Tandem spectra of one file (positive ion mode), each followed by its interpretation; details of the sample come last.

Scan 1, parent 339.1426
339.1425|1000 "C17H23O7+ precursor"
321.1709|52
321.1332|118 "C17H21O6+ loss of H2O"
303.1599|59
303.1230|37 "C17H19O5+ loss of 2 H2O"
293.1391|61 "C16H21O5+ loss of CH2O2"
275.1645|49
275.1288|76 "C16H19O4+ loss of CH2O2 + H2O"
261.1118|43 "C15H17O4+ loss of C2H6O3"
257.1536|37
247.1331|43 "C15H19O3+ loss of C2H4O4"
233.1173|48 "C14H17O3+ loss of C3H6O4"
229.1229|48 "C15H17O2+ loss of C2H6O5"
219.1016|40 "C13H15O3+ loss of C4H8O4"
215.1071|57 "C14H15O2+ loss of C3H8O5"
201.0910|44 "C13H13O2+ loss of C4H10O5"
191.1071|42 "C12H15O2+ loss of C5H8O5"
187.1118|47 "C13H15O+ loss of C4H8O6"
175.1122|36 "C12H15O+ loss of C5H8O6"
173.0964|44 "C12H13O+ loss of C5H10O6"
159.1172|36 "C12H15+ loss of C5H8O7"
145.1014|39 "C11H13+ loss of C6H10O7"
C17H23O7+; most likely C17H22O7 as [M+H]+. No structure assigned. Retention time: 6.0 min.

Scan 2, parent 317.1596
299.1696|39
285.1247|75
271.1337|43
253.1431|283 "C14H21O4+ loss of CH2O2 + H2O"
249.1124|180 "C14H17O4+ loss of CH8O3"
239.1264|63
231.1019|71 "C14H15O3+ loss of CH10O4"
221.1175|1000 "C13H17O3+ loss of C2H8O4"
217.0858|78 "C13H13O3+ loss of C2H12O4"
207.1015|106 "C12H15O3+ loss of C3H10O4"
203.1069|54 "C13H15O2+ loss of C2H10O5"
193.1225|127 "C12H17O2+ loss of C3H8O5"
189.0912|993 "C12H13O2+ loss of C3H12O5"
179.1068|192 "C11H15O2+ loss of C4H10O5"
175.0756|60
171.0806|116 "C12H11O+ loss of C3H14O6"
161.0963|307 "C11H13O+ loss of C4H12O6"
147.0806|251 "C10H11O+ loss of C5H14O6"
143.0858|75 "C11H11+ loss of C4H14O7"
129.0699|43 "C10H9+ loss of C5H16O7"
119.0857|102 "C9H11+ loss of C6H14O7"
105.0700|61 "C8H9+"
C15H25O7+; most likely C15H24O7 as [M+H]+. No structure assigned. Retention time: 6.0 min.

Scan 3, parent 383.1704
383.1706|1000 "C19H27O8+ precursor"
365.1599|816 "C19H25O7+ loss of H2O"
347.1493|840 "C19H23O6+ loss of 2 H2O"
337.1657|455 "C18H25O6+ loss of CH2O2"
319.1547|814 "C18H23O5+ loss of CH2O2 + H2O"
305.1390|672 "C17H21O5+ loss of C2H6O3"
301.1435|685 "C18H21O4+ loss of CH6O4"
287.1278|667 "C17H19O4+ loss of C2H8O4"
273.1489|616 "C17H21O3+ loss of C2H6O5"
259.1332|717 "C16H19O3+ loss of C3H8O5"
245.1171|571 "C15H17O3+ loss of C4H10O5"
241.1233|460 "C16H17O2+ loss of C3H10O6"
217.1219|457 "C14H17O2+ loss of C5H10O6"
203.1072|477 "C13H15O2+ loss of C6H12O6"
189.0911|437 "C12H13O2+ loss of C7H14O6"
175.1116|435 "C12H15O+"
171.1168|487 "C13H15+"
159.1169|486 "C12H15+"
157.1014|460 "C12H13+"
145.1016|460 "C11H13+"
135.0806|513 "C9H11O+"
107.0855|503 "C8H11+"
C19H27O8+; most likely C19H26O8 as [M+H]+. No structure assigned. Retention time: 6.0 min.

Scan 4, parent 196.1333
196.1334|849 "C11H18NO2+ precursor"
178.1228|1000 "C11H16NO+ loss of H2O"
164.1070|39
163.0991|18
152.1070|21
150.1276|31
150.0915|108 "C9H12NO+ loss of C2H6O"
136.0753|14
133.0649|24
131.9743|16
122.0966|28
113.9638|20
109.1015|10
108.0809|12
107.0855|23
107.0734|11
105.0700|27
95.0856|12
Ion formula C11H18NO2+; adduct and structure open. Retention time: 6.0 min.

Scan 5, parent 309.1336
309.1322|1000 "C16H21O6+ precursor"
291.1595|478
291.1231|416 "C16H19O5+ loss of H2O"
277.1079|271 "C15H17O5+ loss of CH4O"
273.1490|346
263.1283|420 "C15H19O4+ loss of CH2O2"
249.1122|415 "C14H17O4+ loss of C2H4O2"
245.1542|323
245.1178|484 "C15H17O3+ loss of CH2O2 + H2O"
231.1017|371 "C14H15O3+ loss of C2H6O3"
217.1219|362 "C14H17O2+ loss of C2H4O4"
217.0842|269
203.1070|436 "C13H15O2+ loss of C3H6O4"
189.0911|341 "C12H13O2+ loss of C4H8O4"
185.0965|245 "C13H13O+ loss of C3H8O5"
175.1118|290 "C12H15O+ loss of C4H6O5"
161.0964|342 "C11H13O+ loss of C5H8O5"
159.1173|307 "C12H15+ loss of C4H6O6"
157.1015|316 "C12H13+ loss of C4H8O6"
145.1014|298 "C11H13+ loss of C5H8O6"
133.1012|265 "C10H13+ loss of C6H8O6"
119.0858|251 "C9H11+ loss of C7H10O6"
C16H21O6+; most likely C16H20O6 as [M+H]+. No structure assigned. Retention time: 6.1 min.

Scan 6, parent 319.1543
319.1541|1000 "C18H23O5+ precursor"
301.1809|199
301.1445|343 "C18H21O4+ loss of H2O"
283.1698|162
283.1337|120 "C18H19O3+ loss of 2 H2O"
273.1492|313 "C17H21O3+ loss of CH2O2"
259.1342|166
255.1383|226 "C17H19O2+ loss of CH2O2 + H2O"
245.1540|112 "C16H21O2+ loss of C2H2O3"
241.1223|153 "C16H17O2+ loss of C2H6O3"
231.1381|146 "C15H19O2+ loss of C3H4O3"
227.1431|160 "C16H19O+ loss of C2H4O4"
213.1278|231 "C15H17O+ loss of C3H6O4"
187.1119|109 "C13H15O+ loss of C5H8O4"
185.1326|163 "C14H17+ loss of C4H6O5"
173.0963|131 "C12H13O+ loss of C6H10O4"
171.1171|186 "C13H15+ loss of C5H8O5"
169.1015|111 "C13H13+ loss of C5H10O5"
159.1167|134 "C12H15+ loss of C6H8O5"
157.1013|183 "C12H13+ loss of C6H10O5"
145.1013|148 "C11H13+ loss of C7H10O5"
105.0700|109 "C8H9+"
Ion formula C18H23O5+; adduct and structure open. Retention time: 6.1 min.

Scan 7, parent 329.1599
297.1325|69
279.1231|830 "C15H19O5+ loss of CH6O2"
265.1069|199 "C14H17O5+ loss of C2H8O2"
261.1125|1000 "C15H17O4+ loss of CH8O3"
251.1276|132 "C14H19O4+ loss of C2H6O3"
247.0969|378 "C14H15O4+ loss of C2H10O3"
237.1117|95 "C13H17O4+ loss of C3H8O3"
233.1175|277 "C14H17O3+ loss of C2H8O4"
229.0864|198 "C14H13O3+ loss of C2H12O4"
219.1018|258 "C13H15O3+ loss of C3H10O4"
205.0862|98
201.0912|355 "C13H13O2+ loss of C3H12O5"
191.1070|74 "C12H15O2+ loss of C4H10O5"
187.0755|115
183.0805|62 "C13H11O+ loss of C3H14O6"
177.0912|71 "C11H13O2+ loss of C5H12O5"
175.0755|66 "C11H11O2+ loss of C5H14O5"
173.0964|192 "C12H13O+ loss of C4H12O6"
159.0806|159 "C11H11O+ loss of C5H14O6"
155.0856|66 "C12H11+ loss of C4H14O7"
145.1014|81 "C11H13+ loss of C5H12O7"
131.0857|77 "C10H11+ loss of C6H14O7"
C16H25O7+; most likely C16H24O7 as [M+H]+. No structure assigned. Retention time: 6.1 min.

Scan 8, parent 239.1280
239.1275|781 "C13H19O4+ precursor"
221.1175|895 "C13H17O3+ loss of H2O"
203.1069|349 "C13H15O2+ loss of 2 H2O"
197.1172|295 "C11H17O3+ loss of C2H2O"
193.1224|410 "C12H17O2+ loss of CH2O2"
181.0860|204 "C10H13O3+ loss of C3H6O"
179.1067|789 "C11H15O2+ loss of C2H4O2"
175.1119|202 "C12H15O+ loss of CH2O2 + H2O"
163.0755|360 "C10H11O2+ loss of C3H8O2"
161.0962|512 "C11H13O+ loss of C2H6O3"
155.1068|195 "C9H15O2+ loss of C4H4O2"
153.0912|259 "C9H13O2+ loss of C4H6O2"
139.0755|404 "C8H11O2+ loss of C5H8O2"
137.0962|950 "C9H13O+ loss of C4H6O3"
133.1013|295 "C10H13+ loss of C3H6O4"
125.0962|1000 "C8H13O+ loss of C5H6O3"
121.0649|304 "C8H9O+ loss of C5H10O3"
109.0649|198 "C7H9O+ loss of C6H10O3"
107.0856|504 "C8H11+ loss of C5H8O4"
97.0649|415 "C6H9O+ loss of C7H10O3"
95.0856|482 "C7H11+ loss of C6H8O4"
85.0286|734 "C4H5O2+ loss of C9H14O2"
C13H19O4+; most likely C13H18O4 as [M+H]+. No structure assigned. Retention time: 6.2 min.

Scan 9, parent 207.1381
207.1381|631 "C13H19O2+ precursor"
189.1275|265 "C13H17O+ loss of H2O"
189.0915|29
171.1170|93 "C13H15+ loss of 2 H2O"
165.1275|88 "C11H17O+ loss of C2H2O"
161.1327|84 "C12H17+ loss of CH2O2"
161.0962|70 "C11H13O+ loss of C2H6O"
151.0756|30
149.0962|97 "C10H13O+ loss of C3H6O"
147.1170|87 "C11H15+ loss of C2H4O2"
147.0806|47 "C10H11O+ loss of C3H8O"
137.1327|31
133.1013|55 "C10H13+ loss of C3H6O2"
123.0805|1000 "C8H11O+ loss of C5H8O"
121.1013|63 "C9H13+ loss of C4H6O2"
119.0857|62 "C9H11+ loss of C4H8O2"
119.0493|28
109.0648|54 "C7H9O+ loss of C6H10O"
107.0856|59 "C8H11+ loss of C5H8O2"
105.0700|56 "C8H9+ loss of C5H10O2"
95.0857|88 "C7H11+ loss of C6H8O2"
83.0493|104 "C5H7O+ loss of C8H12O"
Ion formula C13H19O2+; adduct and structure open. Retention time: 6.2 min.
Chance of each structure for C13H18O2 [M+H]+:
- 4-Oxo-b-ionone, CC(=O)C=CC1=C(C)C(=O)CCC1(C)C 8%
- 3,5,5-trimethyl-4-[(E)-3-oxobut-1-enyl]cyclohex-2-en-1-one, CC(=O)C=CC1C(C)=CC(=O)CC1(C)C 5%
- CC1=CCC2(O1)C(C)=CC(=O)CC2(C)C 5%
- other 82%

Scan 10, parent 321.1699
321.1699|1000 "C18H25O5+ precursor"
303.1601|639 "C18H23O4+ loss of H2O"
303.1249|274
285.1491|376 "C18H21O3+ loss of 2 H2O"
275.1650|304 "C17H23O3+ loss of CH2O2"
275.1299|284
257.1540|477 "C17H21O2+ loss of CH2O2 + H2O"
257.1178|225 "C16H17O3+ loss of C2H8O2"
243.1381|323 "C16H19O2+ loss of C2H6O3"
229.1225|289 "C15H17O2+ loss of C3H8O3"
215.1428|258 "C15H19O+ loss of C3H6O4"
215.1073|296 "C14H15O2+ loss of C4H10O3"
201.1275|250 "C14H17O+ loss of C4H8O4"
201.0915|213 "C13H13O2+ loss of C5H12O3"
200.1436|302
187.1122|271 "C13H15O+ loss of C5H10O4"
175.1120|219 "C12H15O+ loss of C6H10O4"
173.0963|229 "C12H13O+ loss of C6H12O4"
171.1166|234 "C13H15+ loss of C5H10O5"
159.1171|221 "C12H15+ loss of C6H10O5"
157.1013|243 "C12H13+ loss of C6H12O5"
145.1013|296 "C11H13+ loss of C7H12O5"
C18H25O5+; most likely C18H24O5 as [M+H]+. No structure assigned. Retention time: 6.2 min.

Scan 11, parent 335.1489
335.1478|1000 "C18H23O6+ precursor"
318.1346|101
317.1757|178
317.1388|203 "C18H21O5+ loss of H2O"
299.1649|116
299.1284|98 "C18H19O4+ loss of 2 H2O"
289.1440|250 "C17H21O4+ loss of CH2O2"
271.1692|108
271.1335|181 "C17H19O3+ loss of CH2O2 + H2O"
258.1129|184
257.1170|107 "C16H17O3+ loss of C2H6O3"
245.1538|90 "C16H21O2+ loss of C2H2O4"
243.1377|180 "C16H19O2+ loss of C2H4O4"
229.1226|144 "C15H17O2+ loss of C3H6O4"
215.1071|85 "C14H15O2+ loss of C4H8O4"
197.1329|90 "C15H17+ loss of C3H6O6"
187.1117|93 "C13H15O+ loss of C5H8O5"
183.1171|88 "C14H15+ loss of C4H8O6"
173.0963|89 "C12H13O+ loss of C6H10O5"
171.1171|97 "C13H15+ loss of C5H8O6"
159.1171|103 "C12H15+ loss of C6H8O6"
157.1013|101 "C12H13+ loss of C6H10O6"
Ion formula C18H23O6+; adduct and structure open. Retention time: 6.2 min.

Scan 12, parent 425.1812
425.1796|1000 "C21H29O9+ precursor"
407.2218|346
407.1705|461 "C21H27O8+ loss of H2O"
389.1583|344
361.1640|412 "C20H25O6+ loss of CH2O2 + H2O"
347.1489|532 "C19H23O6+ loss of C2H6O3"
343.1542|378 "C20H23O5+ loss of CH6O4"
329.1393|355 "C19H21O5+ loss of C2H8O4"
315.1600|310 "C19H23O4+ loss of C2H6O5"
301.1438|377 "C18H21O4+ loss of C3H8O5"
287.1289|322 "C17H19O4+ loss of C4H10O5"
283.1331|352 "C18H19O3+ loss of C3H10O6"
269.1181|325
255.1392|328 "C17H19O2+ loss of C4H10O7"
241.1234|363 "C16H17O2+ loss of C5H12O7"
227.1065|365 "C15H15O2+ loss of C6H14O7"
173.0962|318 "C12H13O+"
135.0808|313 "C9H11O+"
119.0858|360 "C9H11+"
109.0649|335 "C7H9O+"
107.0855|326 "C8H11+"
83.0492|326 "C5H7O+"
C21H29O9+; most likely C21H28O9 as [M+H]+. No structure assigned. Retention time: 6.2 min.

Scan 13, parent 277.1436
277.1453|1000 "C16H21O4+ precursor"
259.1916|220
259.1345|503
245.1168|911 "C15H17O3+ loss of CH4O"
231.1382|539 "C15H19O2+ loss of CH2O2"
227.1071|320 "C15H15O2+ loss of CH6O2"
217.1223|651 "C14H17O2+ loss of C2H4O2"
217.0855|224 "C13H13O3+ loss of C3H8O"
213.1276|242 "C15H17O+ loss of CH2O2 + H2O"
203.1068|311 "C13H15O2+ loss of C3H6O2"
199.1119|760 "C14H15O+ loss of C2H6O3"
189.1271|225 "C13H17O+ loss of C3H4O3"
189.0910|207 "C12H13O2+ loss of C4H8O2"
185.0964|417 "C13H13O+ loss of C3H8O3"
175.1116|253 "C12H15O+ loss of C4H6O3"
173.0963|220 "C12H13O+ loss of C4H8O3"
171.1169|446 "C13H15+ loss of C3H6O4"
171.0809|272 "C12H11O+ loss of C4H10O3"
159.1169|217 "C12H15+ loss of C4H6O4"
157.1014|509 "C12H13+ loss of C4H8O4"
145.1014|236 "C11H13+ loss of C5H8O4"
143.0858|344 "C11H11+ loss of C5H10O4"
Ion formula C16H21O4+; adduct and structure open. Retention time: 6.3 min.

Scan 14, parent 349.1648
349.1642|1000 "C19H25O6+ precursor"
331.1918|225
331.1547|479 "C19H23O5+ loss of H2O"
313.1440|236 "C19H21O4+ loss of 2 H2O"
303.1595|355 "C18H23O4+ loss of CH2O2"
289.1438|186 "C17H21O4+ loss of C2H4O2"
285.1492|381 "C18H21O3+ loss of CH2O2 + H2O"
271.1335|220 "C17H19O3+ loss of C2H6O3"
267.1386|169 "C18H19O2+ loss of CH6O4"
257.1539|259 "C17H21O2+ loss of C2H4O4"
257.1179|154 "C16H17O3+ loss of C3H8O3"
243.1384|321 "C16H19O2+ loss of C3H6O4"
239.1431|156 "C17H19O+ loss of C2H6O5"
229.1227|198 "C15H17O2+ loss of C4H8O4"
225.1275|232 "C16H17O+ loss of C3H8O5"
211.1117|172 "C15H15O+ loss of C4H10O5"
197.1327|185 "C15H17+ loss of C4H8O6"
183.1165|154 "C14H15+ loss of C5H10O6"
171.1169|204 "C13H15+ loss of C6H10O6"
157.1015|184 "C12H13+ loss of C7H12O6"
145.1012|191 "C11H13+"
119.0856|155 "C9H11+"
Ion formula C19H25O6+; adduct and structure open. Retention time: 6.3 min.

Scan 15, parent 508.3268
508.3277|1000 "C28H46NO7+ precursor"
490.3170|560 "C28H44NO6+ loss of H2O"
472.3060|157 "C28H42NO5+ loss of 2 H2O"
454.2958|19
434.3269|113 "C26H44NO4+ loss of C2H2O3"
416.3178|50
159.0802|18
150.1277|22
135.0804|21
133.0859|18
110.0966|611 "C7H12N+"
109.0650|23
107.0856|18
95.0856|22
95.0493|23
93.0699|46 "C7H9+"
91.0542|19
89.0599|40
83.0494|19
82.0653|23
81.0701|34 "C6H9+"
81.0338|22
Ion formula C28H46NO7+; adduct and structure open. Retention time: 6.3 min.

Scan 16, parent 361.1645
361.1642|1000 "C20H25O6+ precursor"
343.1926|101
343.1547|228 "C20H23O5+ loss of H2O"
325.1439|90 "C20H21O4+ loss of 2 H2O"
315.1599|221 "C19H23O4+ loss of CH2O2"
301.1443|89 "C18H21O4+ loss of C2H4O2"
297.1490|181 "C19H21O3+ loss of CH2O2 + H2O"
287.1646|81 "C18H23O3+ loss of C2H2O3"
283.1336|104 "C18H19O3+ loss of C2H6O3"
269.1538|149 "C18H21O2+ loss of C2H4O4"
255.1384|116 "C17H19O2+ loss of C3H6O4"
241.1223|95 "C16H17O2+ loss of C4H8O4"
237.1279|81 "C17H17O+ loss of C3H8O5"
209.1330|99 "C16H17+ loss of C4H8O6"
199.1124|84 "C14H15O+ loss of C6H10O5"
197.1327|83 "C15H17+ loss of C5H8O6"
195.1174|82 "C15H15+ loss of C5H10O6"
183.1163|85 "C14H15+ loss of C6H10O6"
173.0962|91 "C12H13O+ loss of C8H12O5"
157.1012|96 "C12H13+"
137.0600|108 "C8H9O2+"
119.0856|90 "C9H11+"
Ion formula C20H25O6+; adduct and structure open. Retention time: 6.3 min.

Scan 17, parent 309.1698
309.1686|542 "C17H25O5+ precursor"
291.1592|412 "C17H23O4+ loss of H2O"
291.1227|375
277.1433|290 "C16H21O4+ loss of CH4O"
263.1275|403 "C15H19O4+ loss of C2H6O"
259.1333|286 "C16H19O3+ loss of CH6O2"
245.1176|858 "C15H17O3+ loss of C2H8O2"
231.1380|367 "C15H19O2+ loss of C2H6O3"
231.1026|279 "C14H15O3+ loss of C3H10O2"
227.1071|487 "C15H15O2+ loss of C2H10O3"
217.1225|901 "C14H17O2+ loss of C3H8O3"
203.1068|446 "C13H15O2+ loss of C4H10O3"
199.1120|680 "C14H15O+ loss of C3H10O4"
189.0911|306 "C12H13O2+ loss of C5H12O3"
185.0963|474
175.1119|278 "C12H15O+ loss of C5H10O4"
171.1171|373 "C13H15+ loss of C4H10O5"
171.0808|285
159.1170|261 "C12H15+ loss of C5H10O5"
157.1012|471 "C12H13+ loss of C5H12O5"
143.0858|310 "C11H11+ loss of C6H14O5"
121.0650|1000 "C8H9O+ loss of C9H16O4"
C17H25O5+; most likely C17H24O5 as [M+H]+. No structure assigned. Retention time: 6.3 min.

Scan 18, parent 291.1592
291.1595|742 "C17H23O4+ precursor"
273.1493|321 "C17H21O3+ loss of H2O"
273.1141|169
259.1330|356 "C16H19O3+ loss of CH4O"
245.1542|289 "C16H21O2+ loss of CH2O2"
245.1168|209 "C15H17O3+ loss of C2H6O"
231.1381|278 "C15H19O2+ loss of C2H4O2"
227.1415|199
227.1071|1000 "C15H15O2+ loss of C2H8O2"
217.1228|308 "C14H17O2+ loss of C3H6O2"
213.1272|174 "C15H17O+ loss of C2H6O3"
209.0969|226 "C15H13O+ loss of C2H10O3"
203.1069|211 "C13H15O2+ loss of C4H8O2"
199.1118|622 "C14H15O+ loss of C3H8O3"
185.1318|218 "C14H17+ loss of C3H6O4"
185.0963|901 "C13H13O+ loss of C4H10O3"
183.0808|170
181.1010|174 "C14H13+ loss of C3H10O4"
171.1169|249 "C13H15+ loss of C4H8O4"
167.0856|308
157.1013|532 "C12H13+ loss of C5H10O4"
143.0857|397 "C11H11+ loss of C6H12O4"
Ion formula C17H23O4+; adduct and structure open. May be an in-source fragment of scan 17. Retention time: 6.3 min.

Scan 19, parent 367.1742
367.1745|1000 "C19H27O7+ precursor"
349.1658|92 "C19H25O6+ loss of H2O"
331.1553|97 "C19H23O5+ loss of 2 H2O"
321.1713|49
303.1602|111 "C18H23O4+ loss of CH2O2 + H2O"
289.1442|73 "C17H21O4+ loss of C2H6O3"
285.1495|77 "C18H21O3+ loss of CH6O4"
271.1338|62 "C17H19O3+ loss of C2H8O4"
257.1546|66 "C17H21O2+ loss of C2H6O5"
257.1169|50 "C16H17O3+ loss of C3H10O4"
243.1384|72 "C16H19O2+ loss of C3H8O5"
243.1015|50
229.1231|68 "C15H17O2+ loss of C4H10O5"
215.1074|71 "C14H15O2+ loss of C5H12O5"
201.1275|51 "C14H17O+ loss of C5H10O6"
187.1119|60 "C13H15O+ loss of C6H12O6"
173.0962|55 "C12H13O+ loss of C7H14O6"
161.0965|50 "C11H13O+"
159.1171|52 "C12H15+"
133.1013|48 "C10H13+"
119.0856|51 "C9H11+"
117.0911|68 "C6H13O2+"
C19H27O7+; most likely C19H26O7 as [M+H]+. No structure assigned. Retention time: 6.4 min.

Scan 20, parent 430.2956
430.2964|1000 "C26H40NO4+ precursor"
412.2859|26 "C26H38NO3+ loss of H2O"
395.1706|31
389.1549|21
384.2904|105 "C25H38NO2+ loss of CH2O2"
381.1555|20
377.1600|29
368.2952|47 "C25H38NO+ loss of CH2O3"
363.1441|16
350.2842|15 "C25H36N+ loss of CH4O4"
349.1654|20
335.1487|24
331.1544|18
317.1391|23
228.1749|16 "C16H22N+"
226.1594|73 "C16H20N+"
215.1674|20
212.1440|16 "C15H18N+"
200.1437|16 "C14H18N+"
188.1434|19 "C13H18N+"
186.1279|267 "C13H16N+"
160.1123|47 "C11H14N+"
Ion formula C26H40NO4+; adduct and structure open. Retention time: 6.4 min.

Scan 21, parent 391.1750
391.1746|528 "C21H27O7+ precursor"
373.2035|52
373.1645|134 "C21H25O6+ loss of H2O"
363.0564|50
355.1549|58 "C21H23O5+ loss of 2 H2O"
345.1702|75 "C20H25O5+ loss of CH2O2"
327.1595|92 "C20H23O4+ loss of CH2O2 + H2O"
313.1443|55 "C19H21O4+ loss of C2H6O3"
299.1648|69 "C19H23O3+ loss of C2H4O4"
285.1492|53 "C18H21O3+ loss of C3H6O4"
267.1383|54 "C18H19O2+ loss of C3H8O5"
239.1439|44 "C17H19O+ loss of C4H8O6"
225.1285|49 "C16H17O+ loss of C5H10O6"
211.1113|46 "C15H15O+ loss of C6H12O6"
197.1329|51 "C15H17+ loss of C6H10O7"
173.0961|46 "C12H13O+"
171.1173|49 "C13H15+"
167.0341|113 "C8H7O4+"
149.0235|1000 "C8H5O3+"
145.1019|45 "C11H13+"
119.0858|48 "C9H11+"
86.0601|66
Ion formula C21H27O7+; adduct and structure open. Retention time: 6.4 min.

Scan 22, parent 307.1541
307.1543|1000 "C17H23O5+ precursor"
289.1799|316
289.1440|564 "C17H21O4+ loss of H2O"
271.1334|229 "C17H19O3+ loss of 2 H2O"
261.1490|425 "C16H21O3+ loss of CH2O2"
247.1327|287 "C15H19O3+ loss of C2H4O2"
243.1382|525 "C16H19O2+ loss of CH2O2 + H2O"
229.1224|260 "C15H17O2+ loss of C2H6O3"
219.1379|209 "C14H19O2+ loss of C3H4O3"
215.1430|282 "C15H19O+ loss of C2H4O4"
215.1070|227 "C14H15O2+ loss of C3H8O3"
201.1274|396 "C14H17O+ loss of C3H6O4"
201.0910|207 "C13H13O2+ loss of C4H10O3"
187.1120|335 "C13H15O+ loss of C4H8O4"
173.1326|253 "C13H17+ loss of C4H6O5"
173.0964|261 "C12H13O+ loss of C5H10O4"
161.0965|202 "C11H13O+ loss of C6H10O4"
159.1169|286 "C12H15+ loss of C5H8O5"
157.1013|222 "C12H13+ loss of C5H10O5"
145.1013|253 "C11H13+ loss of C6H10O5"
133.1012|234 "C10H13+ loss of C7H10O5"
119.0857|210 "C9H11+ loss of C8H12O5"
Ion formula C17H23O5+; adduct and structure open. Retention time: 6.5 min.

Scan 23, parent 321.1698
321.1696|1000 "C18H25O5+ precursor"
303.1597|653 "C18H23O4+ loss of H2O"
303.1237|253
285.1488|360 "C18H21O3+ loss of 2 H2O"
275.1644|431 "C17H23O3+ loss of CH2O2"
275.1286|216 "C16H19O4+ loss of C2H6O"
261.1487|248 "C16H21O3+ loss of C2H4O2"
257.1538|490 "C17H21O2+ loss of CH2O2 + H2O"
243.1378|270 "C16H19O2+ loss of C2H6O3"
229.1225|231 "C15H17O2+ loss of C3H8O3"
215.1427|259 "C15H19O+ loss of C3H6O4"
215.1067|243 "C14H15O2+ loss of C4H10O3"
201.1276|233 "C14H17O+ loss of C4H8O4"
197.1331|203 "C15H17+ loss of C3H8O5"
187.1122|274 "C13H15O+ loss of C5H10O4"
175.1119|200 "C12H15O+ loss of C6H10O4"
173.0964|230 "C12H13O+ loss of C6H12O4"
159.1169|286 "C12H15+ loss of C6H10O5"
159.0808|200 "C11H11O+ loss of C7H14O4"
157.1018|216 "C12H13+ loss of C6H12O5"
145.1015|221 "C11H13+ loss of C7H12O5"
133.1012|205 "C10H13+ loss of C8H12O5"
C18H25O5+; most likely C18H24O5 as [M+H]+. No structure assigned. Retention time: 6.6 min.

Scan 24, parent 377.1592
377.1581|1000 "C20H25O7+ precursor"
359.2326|136
359.1868|170
359.1487|190 "C20H23O6+ loss of H2O"
341.1720|111
341.1420|102
331.1546|159 "C19H23O5+ loss of CH2O2"
313.1798|120
313.1438|150 "C19H21O4+ loss of CH2O2 + H2O"
285.1491|144 "C18H21O3+ loss of C2H4O4"
281.1544|104 "C19H21O2+ loss of CH4O5"
271.1337|119 "C17H19O3+ loss of C3H6O4"
267.1383|98 "C18H19O2+ loss of C2H6O5"
257.1537|100 "C17H21O2+ loss of C3H4O5"
253.1231|106 "C17H17O2+ loss of C3H8O5"
229.1219|101 "C15H17O2+ loss of C5H8O5"
225.1276|108 "C16H17O+ loss of C4H8O6"
211.1124|124 "C15H15O+ loss of C5H10O6"
183.1172|99 "C14H15+ loss of C6H10O7"
171.1172|100 "C13H15+"
159.1172|115 "C12H15+"
157.1013|97 "C12H13+"
Ion formula C20H25O7+; adduct and structure open. Retention time: 6.6 min.

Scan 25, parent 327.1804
291.1594|104 "C17H23O4+ loss of 2 H2O"
277.1436|516 "C16H21O4+ loss of CH6O2"
263.1282|137 "C15H19O4+ loss of C2H8O2"
259.1331|190 "C16H19O3+ loss of CH8O3"
249.1487|85 "C15H21O3+ loss of C2H6O3"
245.1175|1000 "C15H17O3+ loss of C2H10O3"
231.1384|162 "C15H19O2+ loss of C2H8O4"
227.1070|392 "C15H15O2+ loss of C2H12O4"
217.1226|365 "C14H17O2+ loss of C3H10O4"
217.0883|70
203.1066|162
199.1119|411 "C14H15O+ loss of C3H12O5"
185.0962|207
175.1118|63 "C12H15O+ loss of C5H12O5"
175.0754|70 "C11H11O2+ loss of C6H16O4"
173.0960|70 "C12H13O+ loss of C5H14O5"
171.1168|99 "C13H15+ loss of C4H12O6"
171.0806|79 "C12H11O+ loss of C5H16O5"
157.1013|162 "C12H13+ loss of C5H14O6"
147.0806|81 "C10H11O+ loss of C7H16O5"
143.0856|82 "C11H11+ loss of C6H16O6"
135.0806|86 "C9H11O+ loss of C8H16O5"
C17H27O6+; most likely C17H26O6 as [M+H]+. No structure assigned. Retention time: 6.6 min.

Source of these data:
Source given for the study: environmental samples
MS platform: Q Exactive
Preparation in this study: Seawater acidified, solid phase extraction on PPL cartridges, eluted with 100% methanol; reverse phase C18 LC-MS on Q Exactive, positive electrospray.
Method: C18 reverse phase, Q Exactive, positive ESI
Extract: solid phase extraction (PPL), methanol
Material: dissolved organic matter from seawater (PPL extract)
Data set: Lab ETNP 2017 and 2018
Keywords: DOM, marine metabolomes
Accession: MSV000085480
